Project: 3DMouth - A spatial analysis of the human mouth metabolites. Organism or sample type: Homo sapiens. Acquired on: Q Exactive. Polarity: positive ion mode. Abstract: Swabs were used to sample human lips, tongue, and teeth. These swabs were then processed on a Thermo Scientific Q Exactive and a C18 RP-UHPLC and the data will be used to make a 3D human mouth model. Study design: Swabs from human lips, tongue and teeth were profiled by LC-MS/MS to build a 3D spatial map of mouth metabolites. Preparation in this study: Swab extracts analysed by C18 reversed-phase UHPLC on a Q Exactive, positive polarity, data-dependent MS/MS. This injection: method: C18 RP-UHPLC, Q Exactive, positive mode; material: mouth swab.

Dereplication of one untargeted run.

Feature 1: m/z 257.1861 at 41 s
tall, over 50%: 114.0915 [C6H12NO+]
medium, 10 to 50%: 257.1855 [C13H25N2O3+ (precursor)]
short, up to 10%: 89.0601 115.0948 126.0911 128.1075 142.1228 [C8H16NO+] 150.0744 155.0701 158.1173 239.1478
Assignment: Likely formula C13H24N2O3 ([M+H]+, ion C13H25N2O3+). Confidence 0.87.

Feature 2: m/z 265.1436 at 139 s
tall, over 50%: 103.0756 [C5H11O2+]
medium, 10 to 50%: 147.1013 [C7H15O3+]
short, up to 10%: 95.0162 100.0760 104.0789 109.0318 149.0708 167.0814
Assignment: Ion formula C15H21O4+; adduct and structure open. Confidence 0.92.

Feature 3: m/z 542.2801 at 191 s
tall, over 50%: 155.0700 173.0806 [C8H13O4+] 217.1067 [C10H17O5+]
medium, 10 to 50%: 101.0599 [C5H9O2+] 111.0442 [C6H7O2+] 129.0545 [C6H9O3+] 185.0804 [C9H13O4+] 203.0941 218.1101 229.1070 [C11H17O5+] 247.1170 [C11H19O6+] 261.1327 [C12H21O6+] 273.1328 [C13H21O6+] 291.1432 [C13H23O7+] 401.1796 433.2059 [C20H33O10+] 434.2100 507.2430 [C23H39O12+ loss of H2O + NH3]
Assignment: Likely formula C23H40O13 ([M+NH4]+, ion C23H44NO13+). Class: Glycerolipids. Confidence 1.00.

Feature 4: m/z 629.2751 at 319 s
tall, over 50%: 629.2765 [C28H46NaO14+ (precursor)]
medium, 10 to 50%: 103.0756 [C5H11O2+] 155.0701
short, up to 10%: 87.0454 [C4H7O2+] 89.0611 [C4H9O2+] 95.0172 111.0455 [C6H7O2+] 129.0558 [C6H9O3+] 133.0874 [C6H13O3+] 147.1015 [C7H15O3+] 149.0707 173.0809 193.0995 217.1064 219.0759 268.9822 285.0085 399.1689 [C19H27O9+]
Assignment: Likely formula C28H46O14 ([M+Na]+, ion C28H46NaO14+). This ion alone may not settle the call. Confidence 0.90.
